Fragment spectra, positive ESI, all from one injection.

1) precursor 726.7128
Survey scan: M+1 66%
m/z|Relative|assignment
369.352|100.0|C27H45+
102.128|68.3|
147.117|51.4|C11H15+
161.133|40.6|C12H17+
135.117|30.3|C10H15+
81.070|25.9|C6H9+
109.102|25.9|C8H13+
83.086|21.2|C6H11+
121.101|20.4|C9H13+
123.117|20.1|C9H15+
95.086|19.5|C7H11+
71.086|18.4|C5H11+
175.148|16.5|C13H19+
149.133|16.3|C11H17+
88.113|16.2|
215.179|14.4|C16H23+
111.117|9.5|C8H15+
97.102|9.3|C7H13+
Result: The ion is C49H92NO2+. Class: Steroids and steroid derivatives. (p = 0.99). Eluted at 30.2 min. Collision energy 30.

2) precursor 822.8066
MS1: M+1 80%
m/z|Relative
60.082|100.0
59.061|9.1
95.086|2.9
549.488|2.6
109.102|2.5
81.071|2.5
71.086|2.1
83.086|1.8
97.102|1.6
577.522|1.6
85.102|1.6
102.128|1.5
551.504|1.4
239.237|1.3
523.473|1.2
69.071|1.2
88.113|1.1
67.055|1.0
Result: No annotation. Eluted at 30.4 min. Collision energy 30.

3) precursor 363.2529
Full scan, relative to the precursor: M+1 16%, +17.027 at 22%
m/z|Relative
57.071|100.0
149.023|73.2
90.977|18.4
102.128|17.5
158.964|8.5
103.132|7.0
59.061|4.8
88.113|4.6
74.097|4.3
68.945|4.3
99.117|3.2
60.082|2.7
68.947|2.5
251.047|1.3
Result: No annotation. Eluted at 30.3 min. Collision energy 30.

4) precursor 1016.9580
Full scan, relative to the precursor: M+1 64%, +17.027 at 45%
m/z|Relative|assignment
95.086|100.0|C7H11+
81.071|76.7|C6H9+
717.676|71.5|C47H89O4+
83.086|65.8|C6H11+
109.102|64.0|C8H13+
97.102|62.2|C7H13+
603.535|49.3|C39H71O4+
85.102|40.8|C6H13+
71.086|40.0|C5H11+
121.101|34.5|C9H13+
111.117|32.3|C8H15+
123.117|32.3|C9H15+
135.117|29.1|C10H15+
265.253|28.2|C18H33O+
149.133|14.9|C11H17+
137.133|14.2|C10H17+
247.242|13.0|C18H31+
93.070|11.9|C7H9+
Result: triacylglycerol; TG 62:2; C65H122O6; [M+NH4]+. Eluted at 30.0 min. Collision energy 30.

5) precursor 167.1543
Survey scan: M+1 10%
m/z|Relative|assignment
167.154|100.0|C10H19N2+ (precursor)
150.128|1.9|C10H16N+
97.077|1.8|C5H9N2+
125.108|1.7|C7H13N2+
149.023|1.5|
83.061|1.0|C4H7N2+
121.101|1.0|C9H13+
72.081|0.9|C4H10N+
107.086|0.9|C8H11+
110.097|0.8|C7H12N+
71.061|0.8|C3H7N2+
109.065|0.6|
125.071|0.6|
97.102|0.5|C7H13+
138.115|0.5|
Result: The ion is C10H19N2+. (p = 0.94). Eluted at 30.0 min. Collision energy 30.

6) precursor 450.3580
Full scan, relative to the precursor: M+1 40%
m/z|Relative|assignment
88.113|100.0|C5H14N+
102.128|24.3|C6H16N+
60.082|23.7|C3H10N+
74.097|10.4|C4H12N+
59.061|2.8|
85.102|2.5|
71.086|2.3|
Result: Formula only (level 4): ion C27H48NO4+; adduct uncertain. Eluted at 30.1 min. Collision energy 30.

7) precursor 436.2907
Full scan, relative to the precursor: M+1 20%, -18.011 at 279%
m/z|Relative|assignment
74.097|100.0|
102.128|90.2|
88.113|39.6|
60.082|18.6|
85.102|11.0|C6H13+
98.985|3.9|
57.071|3.6|
99.045|3.5|
59.061|2.5|
101.060|2.4|
97.065|2.3|
372.910|2.1|
78.996|2.0|
123.071|1.9|
Result: Formula only (level 4): ion C21H42NO8+; adduct uncertain. Eluted at 30.4 min. Collision energy 30.

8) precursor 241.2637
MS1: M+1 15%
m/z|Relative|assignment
241.264|100.0|C15H33N2+ (precursor)
224.237|83.8|C15H30N+
183.186|27.7|C11H23N2+
102.128|14.2|C6H16N+
100.113|13.5|C6H14N+
86.097|7.8|C5H12N+
169.170|6.5|C10H21N2+
72.082|4.7|C4H10N+
71.086|4.1|C5H11+
184.189|3.8|
109.102|3.7|C8H13+
121.101|3.6|C9H13+
101.116|3.4|
69.071|3.4|C5H9+
140.143|3.3|
57.071|3.2|
95.086|3.0|
154.123|3.0|
Result: The ion is C15H33N2+. (p = 1.00). Eluted at 30.0 min. Collision energy 30.

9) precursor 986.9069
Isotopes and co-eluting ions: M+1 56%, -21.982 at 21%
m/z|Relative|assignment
102.128|100.0|
85.102|13.5|C6H13+
97.102|7.4|C7H13+
83.086|7.2|C6H11+
88.113|6.9|
71.086|6.4|C5H11+
95.086|6.1|C7H11+
69.071|5.5|C5H9+
81.071|5.4|C6H9+
109.102|4.9|C8H13+
74.097|3.7|
123.117|3.3|
111.117|3.1|
121.101|2.1|
687.630|1.3|
125.133|1.2|
Result: The ion is C63H120NO6+. (p = 0.95). Eluted at 30.0 min. Collision energy 30.

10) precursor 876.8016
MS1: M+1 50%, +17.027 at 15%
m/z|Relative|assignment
102.128|100.0|
577.519|96.4|C37H69O4+
95.086|83.3|C7H11+
81.071|56.8|C6H9+
83.086|54.3|C6H11+
109.102|45.9|C8H13+
97.102|44.5|C7H13+
71.086|42.6|C5H11+
69.071|40.2|C5H9+
85.102|39.8|C6H13+
603.535|36.2|C39H71O4+
121.101|31.3|C9H13+
135.117|29.2|C10H15+
265.253|29.0|C18H33O+
67.055|26.7|C5H7+
123.117|22.4|C9H15+
111.117|17.0|C8H15+
239.237|16.8|C16H31O+
Result: The ion is C55H106NO6+. Class: Glycerolipids. (p = 1.00). Eluted at 30.3 min. Collision energy 30.

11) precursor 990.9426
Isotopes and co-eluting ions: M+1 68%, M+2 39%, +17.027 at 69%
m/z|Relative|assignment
95.086|100.0|C7H11+
81.071|69.8|C6H9+
71.086|66.3|C5H11+
83.086|62.7|C6H11+
85.102|60.5|C6H13+
109.102|58.9|C8H13+
97.102|58.8|C7H13+
577.520|53.1|C37H69O4+
691.660|51.9|C45H87O4+
102.128|51.2|
717.675|39.7|C47H89O4+
123.117|36.8|C9H15+
69.071|28.9|C5H9+
111.117|26.8|C8H15+
689.645|23.4|C45H85O4+
135.117|19.5|C10H15+
121.102|18.0|C9H13+
605.551|17.7|C39H73O4+
Result: The ion is C63H124NO6+. Class: Glycerolipids. (p = 0.99). Eluted at 30.1 min. Collision energy 30.

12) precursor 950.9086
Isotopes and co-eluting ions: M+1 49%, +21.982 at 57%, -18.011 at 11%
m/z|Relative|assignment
71.086|100.0|C5H11+
88.113|97.1|
95.086|95.9|C7H11+
102.128|80.7|
677.645|80.3|C44H85O4+
85.102|71.6|C6H13+
109.102|66.8|C8H13+
81.071|60.8|C6H9+
83.086|59.0|C6H11+
97.102|44.7|C7H13+
551.504|41.3|C35H67O4+
123.117|36.6|C9H15+
537.488|33.9|C34H65O4+
67.055|30.4|C5H7+
239.237|27.9|C16H31O+
69.071|26.7|C5H9+
111.117|20.7|C8H15+
137.133|17.3|C10H17+
Result: The ion is C60H120NO6+. (p = 0.98). Eluted at 29.9 min. Collision energy 30.

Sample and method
Sample origin: Homo sapiens
Mass spectrometer: Thermo Q Exactive Orbitrap
Strain: MiaPaCa-2
Extract: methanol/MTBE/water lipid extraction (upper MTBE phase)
Material: pancreatic cancer cells
Sample: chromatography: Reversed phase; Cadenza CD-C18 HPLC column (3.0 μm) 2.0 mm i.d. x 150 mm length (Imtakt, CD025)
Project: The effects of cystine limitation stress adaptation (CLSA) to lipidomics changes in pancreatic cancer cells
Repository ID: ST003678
